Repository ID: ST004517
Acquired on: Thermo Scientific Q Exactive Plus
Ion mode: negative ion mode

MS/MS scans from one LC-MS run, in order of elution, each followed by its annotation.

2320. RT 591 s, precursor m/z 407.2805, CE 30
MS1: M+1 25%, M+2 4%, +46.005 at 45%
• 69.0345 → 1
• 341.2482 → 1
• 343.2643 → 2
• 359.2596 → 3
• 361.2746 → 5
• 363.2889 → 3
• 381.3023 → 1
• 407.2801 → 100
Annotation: Ion formula C24H39O5-; adduct and structure open. Likely class: Steroids and steroid derivatives.
Annotated peaks: 69.0345 C4H5O-; 341.2482 C23H33O2- loss of CH6O3; 343.2643 C23H35O2- loss of CH2O2 + H2O; 359.2596 C23H35O3- loss of CH4O2; 361.2746 C23H37O3- loss of CH2O2; 363.2889 C23H39O3- loss of CO2; 407.2801 C24H39O5- precursor

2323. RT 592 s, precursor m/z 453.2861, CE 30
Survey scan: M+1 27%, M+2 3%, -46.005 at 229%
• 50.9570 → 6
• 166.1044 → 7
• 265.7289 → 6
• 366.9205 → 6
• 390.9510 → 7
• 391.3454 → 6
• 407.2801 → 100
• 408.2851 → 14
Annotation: Ion formula C25H41O7-; adduct and structure open. Likely class: Steroids and steroid derivatives.
Annotated peaks: 407.2801 C24H39O5- loss of CH2O2

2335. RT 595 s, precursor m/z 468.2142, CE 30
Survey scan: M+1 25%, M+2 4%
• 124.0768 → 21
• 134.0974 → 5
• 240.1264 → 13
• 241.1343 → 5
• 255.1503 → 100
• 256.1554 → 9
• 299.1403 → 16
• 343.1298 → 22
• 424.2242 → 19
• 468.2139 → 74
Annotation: Ion formula C25H30N3O6-; adduct and structure open.
Annotated peaks: 124.0768 C7H10NO-; 134.0974 C9H12N-; 240.1264 C15H16N2O-•; 241.1343 C15H17N2O-; 255.1503 C16H19N2O-; 299.1403 C17H19N2O3-; 343.1298 C18H19N2O5-; 424.2242 C24H30N3O4- loss of CO2; 468.2139 C25H30N3O6- precursor

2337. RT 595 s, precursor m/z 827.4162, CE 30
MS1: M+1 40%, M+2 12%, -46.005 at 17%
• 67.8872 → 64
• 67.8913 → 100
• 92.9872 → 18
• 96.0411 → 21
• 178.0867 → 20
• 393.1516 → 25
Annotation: Unassigned.

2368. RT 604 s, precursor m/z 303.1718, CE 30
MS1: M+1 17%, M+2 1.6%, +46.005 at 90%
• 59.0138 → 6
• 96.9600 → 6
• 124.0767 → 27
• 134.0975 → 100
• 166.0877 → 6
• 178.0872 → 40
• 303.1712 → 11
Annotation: Ion formula probably C17H23N2O3-.
Annotated peaks: 59.0138 C2H3O2-; 124.0767 C7H10NO-; 134.0975 C9H12N-; 166.0877 C9H12NO2-; 178.0872 C10H12NO2-; 303.1712 C17H23N2O3- precursor

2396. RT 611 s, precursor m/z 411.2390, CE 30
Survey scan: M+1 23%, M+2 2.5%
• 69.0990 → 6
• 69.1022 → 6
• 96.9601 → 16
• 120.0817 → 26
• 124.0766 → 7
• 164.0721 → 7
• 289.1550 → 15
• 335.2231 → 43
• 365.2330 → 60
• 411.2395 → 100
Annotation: Ion formula C22H35O7-; adduct and structure open.
Annotated peaks: 335.2231 C20H31O4- loss of C2H4O3; 365.2330 C21H33O5- loss of CH2O2; 411.2395 C22H35O7- precursor

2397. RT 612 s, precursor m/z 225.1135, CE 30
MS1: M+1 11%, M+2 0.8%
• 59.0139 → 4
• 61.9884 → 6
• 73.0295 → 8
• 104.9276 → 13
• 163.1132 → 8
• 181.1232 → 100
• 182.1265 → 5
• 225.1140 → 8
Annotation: C12H17O4-; most likely C12H18O4 as [M-H]-. No structure assigned.
Annotated peaks: 59.0139 C2H3O2-; 73.0295 C3H5O2-; 163.1132 C11H15O- loss of CH2O3; 181.1232 C11H17O2- loss of CO2; 225.1140 C12H17O4- precursor
Chance of each structure for C12H18O4 [M-H]-: 15% 2,9-dimethyldec-5-ynedioic acid, CC(CCC#CCCC(C)C(=O)O)C(=O)O; 85% none of these

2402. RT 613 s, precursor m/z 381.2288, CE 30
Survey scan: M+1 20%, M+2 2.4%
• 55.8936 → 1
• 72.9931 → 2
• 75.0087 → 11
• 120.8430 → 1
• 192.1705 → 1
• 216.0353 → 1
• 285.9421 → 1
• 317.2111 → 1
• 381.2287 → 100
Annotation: Ion formula C21H33O6-; adduct and structure open.
Annotated peaks: 72.9931 C2HO3-; 75.0087 C2H3O3-; 317.2111 C20H29O3- loss of CH2O2 + H2O; 381.2287 C21H33O6- precursor
Chance of each structure for C21H34O6 [M-H]-: 18% CC12CCC(O)CC1CCC1C2C(O)CC2(C)C1CCC2(O)C(O)C(=O)O; 82% none of these

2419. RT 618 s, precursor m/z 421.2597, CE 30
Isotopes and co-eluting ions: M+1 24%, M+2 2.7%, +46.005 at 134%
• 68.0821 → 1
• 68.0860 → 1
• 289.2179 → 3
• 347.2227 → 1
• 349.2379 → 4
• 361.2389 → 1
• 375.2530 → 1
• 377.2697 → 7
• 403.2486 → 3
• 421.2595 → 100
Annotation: Ion formula C24H37O6-; adduct and structure open.
Annotated peaks: 289.2179 C19H29O2-; 347.2227 C21H31O4- loss of C3H6O2; 349.2379 C21H33O4- loss of C3H4O2; 361.2389 C22H33O4- loss of C2H4O2; 375.2530 C23H35O4- loss of CH2O2; 377.2697 C23H37O4- loss of CO2; 403.2486 C24H35O5- loss of H2O; 421.2595 C24H37O6- precursor

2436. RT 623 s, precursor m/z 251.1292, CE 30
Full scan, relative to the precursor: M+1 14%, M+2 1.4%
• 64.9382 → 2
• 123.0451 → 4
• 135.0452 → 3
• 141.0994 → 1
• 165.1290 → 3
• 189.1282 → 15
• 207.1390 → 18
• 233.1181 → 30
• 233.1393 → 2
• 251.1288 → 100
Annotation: C14H19O4-; most likely C14H20O4 as [M-H]-. No structure assigned.
Annotated peaks: 123.0451 C7H7O2-; 135.0452 C8H7O2-; 165.1290 C11H17O- loss of C3H2O3; 189.1282 C13H17O- loss of CH2O3; 207.1390 C13H19O2- loss of CO2; 233.1181 C14H17O3- loss of H2O; 251.1288 C14H19O4- precursor
Chance of each structure for C14H20O4 [M-H]-: 13% O=C(O)CCCCCCCc1cc(O)cc(O)c1 (in silico); 87% none of these

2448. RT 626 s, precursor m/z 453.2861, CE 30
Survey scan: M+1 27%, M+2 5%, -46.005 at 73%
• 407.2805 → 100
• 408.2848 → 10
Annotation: Ion formula C25H41O7-; adduct and structure open.
Annotated peaks: 407.2805 C24H39O5- loss of CH2O2

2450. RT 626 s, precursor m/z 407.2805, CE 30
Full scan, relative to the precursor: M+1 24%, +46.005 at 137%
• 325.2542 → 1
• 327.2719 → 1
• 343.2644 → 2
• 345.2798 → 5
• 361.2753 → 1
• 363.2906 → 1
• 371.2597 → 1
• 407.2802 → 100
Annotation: Formula C24H40O5, ion [M-H]-. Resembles cholic acid (CC(CCC(=O)O)C1CCC2C3C(O)CC4CC(O)CCC4(C)C3CC(O)C12C) but not peak for peak; possibly an isomer. Co-elutes with 2448, which gives this ion as a fragment: possibly formed in the source.
Annotated peaks: 325.2542 C23H33O- loss of CH6O4; 343.2644 C23H35O2- loss of CH2O2 + H2O; 345.2798 C23H37O2- loss of CH2O3; 361.2753 C23H37O3- loss of CH2O2; 363.2906 C23H39O3- loss of CO2; 371.2597 C24H35O3- loss of 2 H2O; 407.2802 C24H39O5- precursor

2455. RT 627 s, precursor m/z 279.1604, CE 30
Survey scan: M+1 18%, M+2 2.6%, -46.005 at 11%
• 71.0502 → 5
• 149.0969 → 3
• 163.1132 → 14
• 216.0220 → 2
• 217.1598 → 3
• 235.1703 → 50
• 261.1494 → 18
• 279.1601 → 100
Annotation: Ion formula C16H23O4-; adduct and structure open.
Annotated peaks: 71.0502 C4H7O-; 149.0969 C10H13O-; 163.1132 C11H15O-; 217.1598 C15H21O- loss of CH2O3; 235.1703 C15H23O2- loss of CO2; 261.1494 C16H21O3- loss of H2O; 279.1601 C16H23O4- precursor

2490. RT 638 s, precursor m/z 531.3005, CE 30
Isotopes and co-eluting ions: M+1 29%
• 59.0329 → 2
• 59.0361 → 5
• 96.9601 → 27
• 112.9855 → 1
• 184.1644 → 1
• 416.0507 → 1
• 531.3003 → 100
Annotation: C27H47O8S-; most likely C27H48O8S as [M-H]-. No structure assigned.
Annotated peaks: 96.9601 HO4S-; 531.3003 C27H47O8S- precursor
Chance of each structure for C27H48O8S [M-H]-: 15% CC(C)C(O)CCC(C)C1CC(OS(=O)(=O)O)C2C3CC(O)C4(O)CC(O)CCC4(C)C3CCC12C; 9% 5b-Cyprinol sulfate, CC(CCCC(CO)COS(=O)(=O)O)C1CCC2C3C(O)CC4CC(O)CCC4(C)C3CC(O)C12C; 7% CC(C)CCCC(C)C1C(OS(=O)(=O)O)C(O)C2C3CC(O)C4(O)CC(O)CCC4(C)C3CCC21C; 4% CC(CCCC(C)C1CC(O)C2C3CC(O)C4(O)CC(O)CCC4(C)C3CCC12C)COS(=O)(=O)O; 4% CC(CO)CCCC(C)C1CC(OS(=O)(=O)O)C2C3CC(O)C4(O)CC(O)CCC4(C)C3CCC12C; 61% none of these

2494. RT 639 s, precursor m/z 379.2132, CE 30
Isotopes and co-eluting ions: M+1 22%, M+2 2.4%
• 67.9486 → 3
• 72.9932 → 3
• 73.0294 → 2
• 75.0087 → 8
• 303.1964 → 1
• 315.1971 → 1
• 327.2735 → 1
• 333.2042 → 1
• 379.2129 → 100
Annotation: Ion formula C21H31O6-; adduct and structure open.
Annotated peaks: 72.9932 C2HO3-; 73.0294 C3H5O2-; 75.0087 C2H3O3-; 303.1964 C19H27O3- loss of C2H4O3; 315.1971 C20H27O3- loss of CH2O2 + H2O; 379.2129 C21H31O6- precursor
Chance of each structure for C21H32O6 [M-H]-: 36% CC12CCC(O)CC1CCC1C2C(=O)CC2(C)C1CCC2(O)C(O)C(=O)O; 64% none of these

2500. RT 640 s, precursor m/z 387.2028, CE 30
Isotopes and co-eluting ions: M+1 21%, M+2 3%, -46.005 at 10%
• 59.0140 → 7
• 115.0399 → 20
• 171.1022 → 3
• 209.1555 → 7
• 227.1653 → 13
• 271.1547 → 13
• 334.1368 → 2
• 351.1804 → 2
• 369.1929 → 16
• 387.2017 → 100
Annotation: Ion formula C19H31O8-; adduct and structure open.
Annotated peaks: 59.0140 C2H3O2-; 115.0399 C5H7O3-; 171.1022 C9H15O3-; 209.1555 C13H21O2-; 227.1653 C13H23O3-; 271.1547 C14H23O5-; 351.1804 C19H27O6- loss of 2 H2O; 369.1929 C19H29O7- loss of H2O; 387.2017 C19H31O8- precursor

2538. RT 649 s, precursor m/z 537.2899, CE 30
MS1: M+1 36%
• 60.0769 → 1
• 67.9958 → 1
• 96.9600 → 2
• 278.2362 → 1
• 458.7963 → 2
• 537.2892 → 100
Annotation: No annotation.

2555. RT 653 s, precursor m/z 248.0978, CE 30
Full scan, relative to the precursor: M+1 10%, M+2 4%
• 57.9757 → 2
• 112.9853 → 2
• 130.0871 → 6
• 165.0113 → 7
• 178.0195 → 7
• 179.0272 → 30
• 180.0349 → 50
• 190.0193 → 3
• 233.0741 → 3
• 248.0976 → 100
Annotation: C11H14N5S-; most likely C11H15N5S as [M-H]-. No structure assigned.
Annotated peaks: 165.0113 C5H3N5S-•; 178.0195 C6H4N5S- loss of C5H10; 179.0272 C6H5N5S-•; 180.0349 C6H6N5S- loss of C5H8; 190.0193 C7H4N5S- loss of C4H10; 248.0976 C11H14N5S- precursor
Chance of each structure for C11H15N5S [M-H]-: 43% N-(3-methylbut-2-enyl)-2-methylsulfanyl-7H-purin-6-amine, CSc1nc(NCC=C(C)C)c2[nH]cnc2n1; 9% N-(3-methylbut-2-enyl)-8-methylsulfanyl-7H-purin-6-amine, CSc1nc2ncnc(NCC=C(C)C)c2[nH]1; 48% none of these

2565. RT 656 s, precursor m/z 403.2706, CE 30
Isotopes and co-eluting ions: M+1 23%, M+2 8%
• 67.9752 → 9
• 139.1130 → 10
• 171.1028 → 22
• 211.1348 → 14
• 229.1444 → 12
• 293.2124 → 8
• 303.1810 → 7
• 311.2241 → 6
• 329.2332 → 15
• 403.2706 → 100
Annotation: Ion formula C21H39O7-; adduct and structure open. Likely class: Fatty Acyls.
Annotated peaks: 139.1130 C9H15O-; 171.1028 C9H15O3-; 229.1444 C12H21O4-; 293.2124 C18H29O3-; 303.1810 C15H27O6-; 329.2332 C18H33O5- loss of C3H6O2; 403.2706 C21H39O7- precursor

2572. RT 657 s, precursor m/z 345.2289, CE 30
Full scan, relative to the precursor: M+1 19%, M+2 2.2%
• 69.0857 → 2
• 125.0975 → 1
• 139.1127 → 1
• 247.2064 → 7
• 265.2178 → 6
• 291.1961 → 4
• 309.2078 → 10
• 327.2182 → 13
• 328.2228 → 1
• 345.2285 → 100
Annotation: C18H33O6-; most likely C18H34O6 as [M-H]-. No structure assigned.
Annotated peaks: 125.0975 C8H13O-; 139.1127 C9H15O-; 247.2064 C17H27O- loss of CH6O5; 265.2178 C17H29O2- loss of CH4O4; 291.1961 C18H27O3- loss of 3 H2O; 309.2078 C18H29O4- loss of 2 H2O; 327.2182 C18H31O5- loss of H2O; 345.2285 C18H33O6- precursor
Chance of each structure for C18H34O6 [M-H]-: 30% Phloionic acid, O=C(O)CCCCCCCC(O)C(O)CCCCCCCC(=O)O; 3% O=C(O)CCCCCCCCC(O)C(O)CCCCCCC(=O)O (in silico); 67% none of these

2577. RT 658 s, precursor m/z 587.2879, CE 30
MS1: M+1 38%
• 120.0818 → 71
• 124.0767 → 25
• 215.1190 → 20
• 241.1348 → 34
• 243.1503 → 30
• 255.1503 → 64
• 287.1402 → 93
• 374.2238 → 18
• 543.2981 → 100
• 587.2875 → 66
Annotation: C33H39N4O6-; most likely C33H40N4O6 as [M-H]-. No structure assigned.
Annotated peaks: 120.0818 C8H10N-; 124.0767 C7H10NO-; 215.1190 C13H15N2O-; 241.1348 C15H17N2O-; 243.1503 C15H19N2O-; 255.1503 C16H19N2O-; 287.1402 C16H19N2O3-; 374.2238 C24H28N3O-; 543.2981 C32H39N4O4- loss of CO2; 587.2875 C33H39N4O6- precursor
Chance of each structure for C33H40N4O6 [M-H]-: 26% CCC1=C(C)C(C=c2[nH]c(=Cc3[nH]c(CC4NC(=O)C(C)=C4CC)c(C)c3CCC(=O)O)c(CCC(=O)O)c2C)=NC1=O; 7% C=CC1=C(C)C(=O)NC1Cc1[nH]c(Cc2[nH]c3c(c2C)C(=O)CC3=C2NC(C(=O)O)C(C)C2CCC(=O)O)c(CC)c1C; 4% CCC1=C(C)C(=O)NC1=Cc1[nH]c(Cc2[nH]c(C=C3NC(=O)C(C)=C3CC)c(CCC(=O)O)c2C)c(C)c1CCC(=O)O; 63% none of these

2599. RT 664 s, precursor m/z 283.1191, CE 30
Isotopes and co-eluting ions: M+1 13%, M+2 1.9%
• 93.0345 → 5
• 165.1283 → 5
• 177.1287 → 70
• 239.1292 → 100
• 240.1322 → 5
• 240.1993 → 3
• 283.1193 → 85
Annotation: C14H19O6-; most likely C14H20O6 as [M-H]-. No structure assigned.
Annotated peaks: 93.0345 C6H5O-; 165.1283 C11H17O-; 177.1287 C12H17O-; 239.1292 C13H19O4- loss of CO2; 283.1193 C14H19O6- precursor
Chance of each structure for C14H20O6 [M-H]-: 15% Cc1c(CCCC(C)O)oc(CCC(=O)O)c1C(=O)O; 14% Rhytismatone A, CCCCCCCC(O)=C1C(=O)CC(C(=O)O)OC1=O; 6% CCCCCCC1OC(=O)C2C(CC(=O)O)C(=O)OC12 (in silico); 65% none of these

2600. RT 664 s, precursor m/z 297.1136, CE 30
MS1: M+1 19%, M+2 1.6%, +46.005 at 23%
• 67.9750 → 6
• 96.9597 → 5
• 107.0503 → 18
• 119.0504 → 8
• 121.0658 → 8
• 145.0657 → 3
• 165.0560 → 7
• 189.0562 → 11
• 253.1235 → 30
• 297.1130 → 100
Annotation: Neutral formula C18H18O4 ([M-H]-); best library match Enterolactone, SMILES O=C1OCC(Cc2cccc(O)c2)C1Cc1cccc(O)c1.
Annotated peaks: 107.0503 C7H7O- from *Cc1cccc(O)c1; 119.0504 C8H7O-; 121.0658 C8H9O-; 145.0657 C10H9O-; 165.0560 C9H9O3-; 189.0562 C11H9O3-; 253.1235 C17H17O2- loss of CO2; 297.1130 C18H17O4- precursor

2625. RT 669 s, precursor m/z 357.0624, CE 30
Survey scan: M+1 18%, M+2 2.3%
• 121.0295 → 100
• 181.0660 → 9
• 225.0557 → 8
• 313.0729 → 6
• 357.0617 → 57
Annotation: C18H13O8-; most likely C18H14O8 as [M-H]-. No structure assigned.
Annotated peaks: 121.0295 C7H5O2-; 181.0660 C13H9O-; 225.0557 C14H9O3-; 357.0617 C18H13O8- precursor
Chance of each structure for C18H14O8 [M-H]-: 30% 4-[2-(4-carboxybenzoyl)oxyethoxycarbonyl]benzoic acid, O=C(O)c1ccc(C(=O)OCCOC(=O)c2ccc(C(=O)O)cc2)cc1; 5% 3-[2-(3-carboxybenzoyl)oxyethoxycarbonyl]benzoic acid, O=C(O)c1cccc(C(=O)OCCOC(=O)c2cccc(C(=O)O)c2)c1; 65% none of these

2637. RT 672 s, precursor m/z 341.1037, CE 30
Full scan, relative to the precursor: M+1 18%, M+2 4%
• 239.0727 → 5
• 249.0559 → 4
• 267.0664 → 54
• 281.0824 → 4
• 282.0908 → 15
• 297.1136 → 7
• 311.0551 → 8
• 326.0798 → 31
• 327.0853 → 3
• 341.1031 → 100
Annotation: Ion formula C19H17O6-; adduct and structure open.
Annotated peaks: 249.0559 C16H9O3- loss of C3H8O3; 267.0664 C16H11O4- loss of C3H6O2; 281.0824 C17H13O4- loss of C2H4O2; 297.1136 C18H17O4- loss of CO2; 311.0551 C17H11O6- loss of C2H6; 326.0798 C18H14O6-•; 341.1031 C19H17O6- precursor

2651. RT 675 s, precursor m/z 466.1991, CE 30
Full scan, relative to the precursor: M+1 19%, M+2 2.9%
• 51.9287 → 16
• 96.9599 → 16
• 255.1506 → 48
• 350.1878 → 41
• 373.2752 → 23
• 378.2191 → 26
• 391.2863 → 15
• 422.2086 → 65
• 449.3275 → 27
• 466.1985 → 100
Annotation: C25H28N3O6-; most likely C25H29N3O6 as [M-H]-. No structure assigned.
Annotated peaks: 255.1506 C16H19N2O-; 350.1878 C21H24N3O2-; 378.2191 C23H28N3O2- loss of C2O4; 422.2086 C24H28N3O4- loss of CO2; 466.1985 C25H28N3O6- precursor

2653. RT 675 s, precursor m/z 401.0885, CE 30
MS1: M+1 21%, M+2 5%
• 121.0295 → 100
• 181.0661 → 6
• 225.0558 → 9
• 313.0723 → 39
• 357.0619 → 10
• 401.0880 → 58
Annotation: Ion formula probably C20H17O9-.
Annotated peaks: 121.0295 C7H5O2-; 181.0661 C13H9O-; 225.0558 C14H9O3-; 313.0723 C17H13O6- loss of C3H4O3; 357.0619 C18H13O8- loss of C2H4O; 401.0880 C20H17O9- precursor
Chance of each structure for C20H18O9 [M-H]-: 34% O=C(O)c1ccc(C(=O)OCCOC(=O)c2ccc(C(=O)OCCO)cc2)cc1; 8% O=C(O)c1ccc(C(=O)OCCOCCOC(=O)c2ccc(C(=O)O)cc2)cc1; 58% none of these

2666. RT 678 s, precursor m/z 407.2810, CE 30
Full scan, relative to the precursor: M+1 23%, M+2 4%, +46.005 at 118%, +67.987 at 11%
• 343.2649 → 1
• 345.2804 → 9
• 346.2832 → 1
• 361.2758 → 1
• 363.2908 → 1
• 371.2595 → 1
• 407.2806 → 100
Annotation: Ion formula C24H39O5-; adduct and structure open.
Annotated peaks: 343.2649 C23H35O2- loss of CH2O2 + H2O; 345.2804 C23H37O2- loss of CH2O3; 361.2758 C23H37O3- loss of CH2O2; 363.2908 C23H39O3- loss of CO2; 371.2595 C24H35O3- loss of 2 H2O; 407.2806 C24H39O5- precursor

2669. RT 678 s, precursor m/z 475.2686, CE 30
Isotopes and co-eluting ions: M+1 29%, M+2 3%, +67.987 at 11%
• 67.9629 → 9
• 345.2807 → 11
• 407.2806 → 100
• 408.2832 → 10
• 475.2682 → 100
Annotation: Ion formula C25H40NaO7-; adduct and structure open. This ion alone may not settle the call.
Annotated peaks: 345.2807 C23H37O2-; 407.2806 C24H39O5- loss of CHNaO2; 475.2682 C25H40NaO7- precursor

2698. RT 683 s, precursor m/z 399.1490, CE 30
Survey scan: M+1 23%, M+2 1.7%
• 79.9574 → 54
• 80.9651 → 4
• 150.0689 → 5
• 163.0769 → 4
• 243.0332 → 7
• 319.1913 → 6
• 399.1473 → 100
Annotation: C19H27O7S-; most likely C19H28O7S as [M-H]-. No structure assigned.
Annotated peaks: 80.9651 HO3S-; 163.0769 C10H11O2-; 243.0332 C10H11O5S-; 319.1913 C19H27O4- loss of SO3; 399.1473 C19H27O7S- precursor
Chance of each structure for C19H28O7S [M-H]-: 23% Cc1c(C)c2c(c(C)c1OS(=O)(=O)O)CCC(C)(CCCC(C)C(=O)O)O2 (in silico); 77% none of these
